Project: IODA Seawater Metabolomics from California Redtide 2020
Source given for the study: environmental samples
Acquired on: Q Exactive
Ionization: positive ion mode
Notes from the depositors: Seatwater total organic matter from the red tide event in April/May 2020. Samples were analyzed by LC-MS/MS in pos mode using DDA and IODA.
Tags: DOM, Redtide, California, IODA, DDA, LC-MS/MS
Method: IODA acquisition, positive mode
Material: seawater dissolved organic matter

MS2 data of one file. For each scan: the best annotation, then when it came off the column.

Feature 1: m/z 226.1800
[79.055,7.1] [C6H7+]
[81.070,31.0] [C6H9+]
[83.086,26.8] [C6H11+]
[91.055,16.6] [C7H7+]
[93.070,13.1] [C7H9+]
[95.086,24.3] [C7H11+]
[97.065,8.4] [C6H9O+]
[97.102,16.1] [C7H13+]
[100.076,5.3] [C5H10NO+]
[107.086,22.9] [C8H11+]
[109.102,7.1] [C8H13+]
[110.097,5.1] [C7H12N+]
[111.081,7.5] [C7H11O+]
[114.092,5.9] [C6H12NO+]
[120.089,5.8]
[121.101,20.9]
[124.112,7.2] [C8H14N+]
[131.086,5.8]
[133.101,5.2]
[134.105,12.0]
[135.117,5.0] [C10H15+ (loss of C3H9NO2)]
[138.128,6.8] [C9H16N+ (loss of C4H8O2)]
[148.120,7.9]
[152.115,5.1]
[163.148,37.1] [C12H19+ (loss of CH5NO2)]
[166.095,7.4]
[173.133,10.5] [C13H17+ (loss of 2 H2O + NH3)]
[175.108,8.5]
[176.115,12.9]
[180.175,78.0] [C12H22N+ (loss of CH2O2)]
[181.159,11.3] [C12H21O+ (loss of CH3NO)]
[190.131,21.6]
[194.127,7.6]
[198.185,9.9] [C12H24NO+ (loss of CO)]
[208.170,16.5] [C13H22NO+ (loss of H2O)]
[226.180,100.0] [precursor]
Annotation: Ion formula C13H24NO2+; adduct and structure open. Confidence 1.00. Elutes at 9.0 min.
Structure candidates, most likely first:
- 13-amino-13-oxotridecanoic acid, NC(=O)CCCCCCCCCCCC(=O)O as [M+H-H2O]+ (in silico) (0.09)
- azacyclotetradecane-2,14-dione, O=C1CCCCCCCCCCCC(=O)N1 as [M+H]+ (0.03)
- 12-(methylamino)-12-oxododecanoic acid, CNC(=O)CCCCCCCCCCC(=O)O as [M+H-H2O]+ (0.03)
- other (0.85)

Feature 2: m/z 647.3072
[348.170,7.2] [C21H22N3O2+]
[420.192,9.5] [C24H26N3O4+]
[421.200,5.4]
[432.229,8.9] [C26H30N3O3+]
[448.223,4.3] [C26H30N3O4+]
[450.239,100.0] [C26H32N3O4+]
[494.229,35.5] [C27H32N3O6+]
[571.291,5.7] [C33H39N4O5+ (loss of C2H4O3)]
[615.282,19.9] [C34H39N4O7+ (loss of CH4O)]
[647.308,99.5] [precursor]
Annotation: C35H43N4O8+; most likely C35H42N4O8 as [M+H]+. No structure assigned. Likely class: Tetrapyrroles and derivatives. Confidence 0.96. Elutes at 8.0 min.

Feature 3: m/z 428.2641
[83.050,10.6] [C5H7O+]
[93.070,7.8] [C7H9+]
[95.050,12.9] [C6H7O+]
[95.086,9.8] [C7H11+]
[105.070,6.0] [C8H9+]
[107.086,8.6] [C8H11+]
[109.065,11.4] [C7H9O+]
[109.102,5.9] [C8H13+]
[115.076,7.0] [C6H11O2+]
[119.086,7.4] [C9H11+]
[121.101,9.4]
[123.081,9.1] [C8H11O+]
[125.060,18.4] [C7H9O2+]
[133.101,7.4]
[143.070,10.0] [C7H11O3+]
[145.101,7.4]
[149.060,5.8] [C9H9O2+]
[161.096,6.7] [C11H13O+]
[163.112,29.1] [C11H15O+]
[165.091,27.8] [C10H13O2+]
[175.112,5.4] [C12H15O+]
[181.122,100.0] [C11H17O2+]
[195.102,6.5] [C11H15O3+]
[197.117,14.6] [C11H17O3+]
[203.107,6.0] [C13H15O2+]
[217.122,5.5] [C14H17O2+]
[273.112,7.1]
[287.164,6.6]
[301.180,6.3] [C19H25O3+]
[311.163,7.0] [C20H23O3+]
[319.154,6.3]
[329.175,15.2] [C20H25O4+ (loss of C2H13NO3)]
[347.185,9.8] [C20H27O5+ (loss of C2H11NO2)]
[361.201,18.1] [C21H29O5+ (loss of CH9NO2)]
[379.173,7.1]
[379.213,6.5] [C21H31O6+ (loss of CH7NO)]
Annotation: C22H38NO7+; most likely C22H34O7 as [M+NH4]+. No structure assigned. Confidence 0.98. Elutes at 8.4 min.

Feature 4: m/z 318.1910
[107.086,5.8] [C8H11+]
[121.101,4.1]
[149.096,9.0]
[167.107,13.7] [C10H15O2+]
[177.091,10.7]
[195.102,76.1]
[205.086,6.5] [C12H13O3+]
[209.117,13.3] [C12H17O3+]
[237.112,76.1] [C13H17O4+ (loss of C2H11NO2)]
[269.138,100.0] [C14H21O5+ (loss of CH7NO)]
Annotation: C15H28NO6+; most likely C15H24O6 as [M+NH4]+. No structure assigned. Confidence 0.99. Elutes at 8.9 min.

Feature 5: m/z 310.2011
[136.076,8.5] [C8H10NO+]
[150.091,6.9] [C9H12NO+]
[278.175,33.3] [C16H24NO3+ (loss of CH4O)]
[292.191,100.0] [C17H26NO3+ (loss of H2O)]
Annotation: Ion formula C17H28NO4+; adduct and structure open. Confidence 1.00. Elutes at 8.2 min.

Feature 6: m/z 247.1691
[79.055,17.4] [C6H7+]
[81.070,18.0] [C6H9+]
[91.055,18.4] [C7H7+]
[93.070,20.7] [C7H9+]
[95.086,13.0] [C7H11+]
[105.070,21.8] [C8H9+]
[107.086,60.1] [C8H11+]
[109.065,19.8] [C7H9O+]
[109.101,35.3] [C8H13+]
[117.070,20.3] [C9H9+]
[119.086,21.4] [C9H11+]
[121.065,12.4] [C8H9O+]
[121.101,14.6]
[123.081,13.3] [C8H11O+]
[131.086,36.4]
[135.080,12.7]
[137.096,12.4] [C9H13O+]
[139.075,13.8] [C8H11O2+]
[143.086,14.3] [C11H11+]
[145.101,40.0]
[155.085,24.5]
[159.081,14.7] [C11H11O+ (loss of C5H12O)]
[159.117,27.0] [C12H15+ (loss of C4H8O2)]
[169.101,14.9] [C13H13+ (loss of C3H10O2)]
[171.117,19.6] [C13H15+ (loss of C3H8O2)]
[173.096,21.3] [C12H13O+ (loss of C4H10O)]
[173.133,25.2] [C13H17+ (loss of C3H6O2)]
[175.112,63.5] [C12H15O+ (loss of C4H8O)]
[187.112,33.2] [C13H15O+ (loss of C3H8O)]
[187.148,55.2] [C14H19+ (loss of C2H4O2)]
[197.132,24.2] [C15H17+ (loss of CH6O2)]
[201.127,18.6] [C14H17O+ (loss of C2H6O)]
[215.143,50.5] [C15H19O+ (loss of CH4O)]
[229.122,20.2]
[229.158,30.4] [C16H21O+ (loss of H2O)]
[247.169,100.0] [precursor]
Annotation: Ion formula C16H23O2+; adduct and structure open. Confidence 1.00. Elutes at 8.0 min.

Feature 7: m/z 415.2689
[81.071,30.6] [C6H9+]
[93.070,36.0] [C7H9+]
[95.050,20.0] [C6H7O+]
[95.086,34.0] [C7H11+]
[105.070,29.2] [C8H9+]
[107.086,63.3] [C8H11+]
[109.065,23.5] [C7H9O+]
[109.101,33.3] [C8H13+]
[119.086,38.2] [C9H11+]
[121.101,24.1]
[123.117,21.5] [C9H15+]
[131.086,20.6]
[133.101,68.6]
[135.081,35.8]
[135.117,25.3] [C10H15+]
[137.096,20.4] [C9H13O+]
[145.101,34.2]
[147.117,28.5] [C11H15+]
[149.096,28.9]
[151.112,93.0] [C10H15O+]
[157.101,21.2] [C12H13+]
[159.117,25.5] [C12H15+]
[161.096,37.6] [C11H13O+]
[163.112,33.2] [C11H15O+]
[173.133,21.3] [C13H17+]
[175.112,33.3] [C12H15O+]
[177.091,24.2] [C11H13O2+]
[179.107,72.4] [C11H15O2+]
[193.122,20.8] [C12H17O2+]
[201.128,20.1] [C14H17O+]
[217.122,21.3] [C14H17O2+]
[219.138,22.4] [C14H19O2+]
[311.200,55.2] [C21H27O2+]
[329.211,71.8] [C21H29O3+ (loss of CH10O4)]
[347.222,100.0] [C21H31O4+ (loss of CH8O3)]
[365.233,38.2] [C21H33O5+ (loss of CH6O2)]
Annotation: C22H39O7+; most likely C22H38O7 as [M+H]+. No structure assigned. Confidence 0.94. Elutes at 8.2 min.

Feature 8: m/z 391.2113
[93.070,4.3] [C7H9+]
[105.070,4.1] [C8H9+]
[109.065,4.5] [C7H9O+]
[115.076,6.9] [C6H11O2+]
[121.065,4.3] [C8H9O+]
[135.080,4.9]
[143.070,5.4] [C7H11O3+]
[149.023,22.6] [C8H5O3+]
[149.096,6.6]
[161.096,7.4] [C11H13O+]
[173.096,100.0] [C12H13O+]
[201.091,4.4] [C13H13O2+]
[281.153,9.0] [C19H21O2+]
[299.164,19.6] [C19H23O3+ (loss of C3H8O3)]
[309.149,8.0] [C20H21O3+ (loss of C2H10O3)]
[327.159,9.5] [C20H23O4+ (loss of C2H8O2)]
[391.210,9.4] [precursor]
Annotation: C22H31O6+; most likely C22H30O6 as [M+H]+. No structure assigned. Confidence 0.95. Elutes at 8.8 min.

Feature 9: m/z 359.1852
[79.055,20.0] [C6H7+]
[81.070,33.2] [C6H9+]
[90.056,25.2]
[91.055,21.7] [C7H7+]
[93.070,33.2] [C7H9+]
[95.086,28.9] [C7H11+]
[105.070,27.0] [C8H9+]
[107.086,27.9] [C8H11+]
[109.065,23.6] [C7H9O+]
[117.070,19.7] [C9H9+]
[119.086,27.6] [C9H11+]
[121.065,24.7] [C8H9O+]
[121.101,20.5]
[131.086,25.4]
[133.101,24.8]
[135.081,20.1]
[145.101,23.8]
[149.060,25.0] [C9H9O2+]
[149.096,25.7]
[152.107,25.0]
[157.101,20.9] [C12H13+]
[161.096,23.9] [C11H13O+]
[163.076,21.0] [C10H11O2+]
[173.096,37.1] [C12H13O+]
[186.091,35.9]
[199.112,23.7] [C14H15O+]
[217.086,42.7] [C13H13O3+]
[239.143,33.8] [C17H19O+]
[253.159,19.4] [C18H21O+]
[267.138,28.1] [C18H19O2+ (loss of C3H8O3)]
[281.153,68.0] [C19H21O2+ (loss of C2H6O3)]
[299.165,29.9] [C19H23O3+ (loss of C2H4O2)]
[309.148,97.0] [C20H21O3+ (loss of CH6O2)]
[327.160,32.9] [C20H23O4+ (loss of CH4O)]
[341.174,24.3] [C21H25O4+ (loss of H2O)]
[359.184,100.0] [precursor]
Annotation: Ion formula C21H27O5+; adduct and structure open. Confidence 1.00. Elutes at 8.7 min.

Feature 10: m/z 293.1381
[81.070,26.9] [C6H9+]
[93.070,31.3] [C7H9+]
[95.086,29.6] [C7H11+]
[97.065,24.6] [C6H9O+]
[105.070,32.0] [C8H9+]
[107.086,32.1] [C8H11+]
[109.065,28.9] [C7H9O+]
[109.101,26.1] [C8H13+]
[119.086,33.3] [C9H11+]
[121.101,30.2]
[131.086,23.6]
[133.101,23.6]
[135.080,23.6]
[141.055,34.9] [C7H9O3+]
[145.101,30.0]
[147.080,26.1] [C10H11O+]
[149.096,23.7]
[159.080,23.2] [C11H11O+]
[159.117,36.2] [C12H15+]
[173.096,31.9] [C12H13O+]
[173.132,23.4] [C13H17+]
[187.112,37.2] [C13H15O+]
[201.091,32.9] [C13H13O2+ (loss of C3H8O3)]
[215.107,79.2] [C14H15O2+ (loss of C2H6O3)]
[215.142,27.9]
[219.102,27.0] [C13H15O3+ (loss of C3H6O2)]
[219.138,35.7] [C14H19O2+ (loss of C2H2O3)]
[225.043,32.8]
[233.117,80.6] [C14H17O3+ (loss of C2H4O2)]
[243.102,79.2] [C15H15O3+ (loss of CH6O2)]
[243.138,25.8]
[261.112,100.0] [C15H17O4+ (loss of CH4O)]
[261.148,32.5]
[275.128,30.6] [C16H19O4+ (loss of H2O)]
[275.164,37.6]
[293.137,92.4] [precursor]
Annotation: Ion formula C16H21O5+; adduct and structure open. Confidence 1.00. Elutes at 8.1 min.

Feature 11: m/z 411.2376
[81.070,4.2] [C6H9+]
[83.050,5.0] [C5H7O+]
[93.070,4.3] [C7H9+]
[95.050,4.6] [C6H7O+]
[105.070,4.1] [C8H9+]
[107.086,4.8] [C8H11+]
[115.076,6.3] [C6H11O2+]
[119.086,4.2] [C9H11+]
[121.101,5.3]
[123.081,5.3] [C8H11O+]
[125.060,20.2] [C7H9O2+]
[133.101,4.8]
[143.070,7.3] [C7H11O3+]
[145.101,4.3]
[149.060,9.7] [C9H9O2+]
[157.101,7.6] [C12H13+]
[163.076,4.1] [C10H11O2+]
[163.112,32.5] [C11H15O+]
[181.122,100.0] [C11H17O2+]
[191.070,4.7] [C11H11O3+]
[269.154,4.5]
[273.111,5.2]
[283.169,5.6] [C19H23O2+]
[287.163,4.6]
[311.164,7.0] [C20H23O3+]
[329.175,13.5] [C20H25O4+ (loss of C2H10O3)]
[347.185,8.4] [C20H27O5+ (loss of C2H8O2)]
[361.201,12.4] [C21H29O5+ (loss of CH6O2)]
[379.212,4.6] [C21H31O6+ (loss of CH4O)]
Annotation: C22H35O7+; most likely C22H34O7 as [M+H]+. No structure assigned. Confidence 0.91. Elutes at 8.7 min.

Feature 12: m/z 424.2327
[81.071,4.2] [C6H9+]
[107.086,4.0] [C8H11+]
[115.076,13.0] [C6H11O2+]
[143.070,20.9] [C7H11O3+]
[189.091,4.6] [C12H13O2+]
[193.050,100.0] [C10H9O4+]
[229.144,4.4] [C12H21O4+]
[249.112,9.3] [C14H17O4+]
[283.133,5.4]
[297.148,4.1] [C19H21O3+]
[325.144,7.1] [C20H21O4+ (loss of C2H13NO3)]
[343.154,4.2] [C20H23O5+ (loss of C2H11NO2)]
[347.185,6.5] [C20H27O5+ (loss of C2H7NO2)]
[357.169,9.0] [C21H25O5+ (loss of CH9NO2)]
[375.181,8.4] [C21H27O6+ (loss of CH7NO)]
[389.196,5.6] [C22H29O6+ (loss of H2O + NH3)]
[407.207,5.1] [C22H31O7+ (loss of NH3)]
Annotation: C22H34NO7+; most likely C22H30O7 as [M+NH4]+. No structure assigned. Confidence 0.91. Elutes at 8.9 min.

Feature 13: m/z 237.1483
[81.071,18.1] [C6H9+]
[83.050,13.1] [C5H7O+]
[93.070,21.8] [C7H9+]
[95.086,21.3] [C7H11+]
[105.070,17.7] [C8H9+]
[107.086,33.6] [C8H11+]
[109.065,15.3] [C7H9O+]
[109.102,22.1] [C8H13+]
[119.086,17.5] [C9H11+]
[121.065,14.1] [C8H9O+]
[121.101,29.4]
[123.081,14.7] [C8H11O+]
[131.086,27.2]
[133.101,23.7]
[135.081,25.9]
[135.117,18.1] [C10H15+]
[137.096,14.7] [C9H13O+]
[141.055,21.8]
[145.101,20.2]
[149.096,20.1]
[149.133,20.3]
[159.081,20.0] [C11H11O+ (loss of C3H10O2)]
[159.117,33.7] [C12H15+ (loss of C2H6O3)]
[161.096,15.5] [C11H13O+ (loss of C3H8O2)]
[163.075,25.0] [C10H11O2+ (loss of C4H10O)]
[163.112,28.0] [C11H15O+ (loss of C3H6O2)]
[173.133,23.7] [C13H17+ (loss of CH2O2 + H2O)]
[177.091,33.3] [C11H13O2+ (loss of C3H8O)]
[177.127,52.2] [C12H17O+ (loss of C2H4O2)]
[179.107,39.6] [C11H15O2+ (loss of C3H6O)]
[191.143,30.5] [C13H19O+ (loss of CH2O2)]
[195.138,20.3]
[205.086,33.0]
[205.122,27.5]
[219.138,41.9] [C14H19O2+ (loss of H2O)]
[237.148,100.0] [precursor]
Annotation: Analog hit: Walleminone | C=C1CC(O)C(O)C(C)C(=O)CC2C1CC2(C)C | [M+H-H2O]+ | delta +1.9793 | +O -CH2. Ion formula C14H21O3+. Treat the relationship as a lead only. Elutes at 8.2 min.

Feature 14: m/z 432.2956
[81.070,10.9] [C6H9+]
[93.070,12.6] [C7H9+]
[95.086,14.0] [C7H11+]
[105.070,8.7] [C8H9+]
[107.086,25.7] [C8H11+]
[109.101,11.8] [C8H13+]
[119.086,13.7] [C9H11+]
[121.101,9.2]
[123.117,10.2] [C9H15+]
[133.101,30.7]
[135.080,14.9]
[135.117,14.0] [C10H15+]
[145.101,13.0]
[147.117,12.5] [C11H15+]
[149.096,10.5]
[151.112,46.0] [C10H15O+]
[159.117,11.6] [C12H15+]
[161.096,15.7] [C11H13O+]
[163.112,14.9] [C11H15O+]
[173.132,8.6] [C13H17+]
[175.112,12.1] [C12H15O+]
[177.091,10.9] [C11H13O2+]
[179.107,45.7] [C11H15O2+]
[181.122,8.7] [C11H17O2+]
[191.143,9.3] [C13H19O+]
[193.122,9.7] [C12H17O2+]
[201.127,10.5] [C14H17O+]
[217.122,8.8] [C14H17O2+]
[219.138,12.4] [C14H19O2+]
[293.190,8.7]
[301.216,9.4] [C20H29O2+]
[311.200,32.3]
[329.211,58.0] [C21H29O3+]
[347.222,100.0] [C21H31O4+ (loss of CH11NO3)]
[365.232,72.2] [C21H33O5+ (loss of CH9NO2)]
[379.248,19.0] [C22H35O5+ (loss of 2 H2O + NH3)]
Annotation: C22H42NO7+; most likely C22H38O7 as [M+NH4]+. No structure assigned. Confidence 0.93. Elutes at 8.2 min.

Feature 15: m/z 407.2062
[79.055,19.3] [C6H7+]
[81.071,27.0] [C6H9+]
[83.050,18.1] [C5H7O+]
[91.055,19.9] [C7H7+]
[93.070,32.2] [C7H9+]
[95.050,22.4] [C6H7O+]
[95.086,23.6] [C7H11+]
[105.070,27.8] [C8H9+]
[107.086,30.0] [C8H11+]
[109.065,26.1] [C7H9O+]
[109.101,17.7] [C8H13+]
[115.076,96.1] [C6H11O2+]
[119.086,30.1] [C9H11+]
[121.065,18.5] [C8H9O+]
[121.101,20.9]
[123.081,17.0] [C8H11O+]
[131.086,20.9]
[133.101,24.8]
[135.081,24.1]
[143.071,85.4] [C7H11O3+]
[143.086,17.2] [C11H11+]
[145.101,25.4]
[147.081,18.6] [C10H11O+]
[149.096,21.0]
[151.075,20.5] [C9H11O2+]
[157.101,17.3] [C12H13+]
[159.080,18.8] [C11H11O+]
[159.117,17.6] [C12H15+]
[161.096,25.6] [C11H13O+]
[187.112,17.4] [C13H15O+]
[189.091,21.1] [C12H13O2+]
[193.050,100.0] [C10H9O4+]
[231.101,17.8] [C14H15O3+]
[249.112,20.6] [C14H17O4+]
[375.180,19.5] [C21H27O6+ (loss of CH4O)]
[407.205,95.7] [precursor]
Annotation: Ion formula C22H31O7+; adduct and structure open. Confidence 0.99. Elutes at 8.9 min.
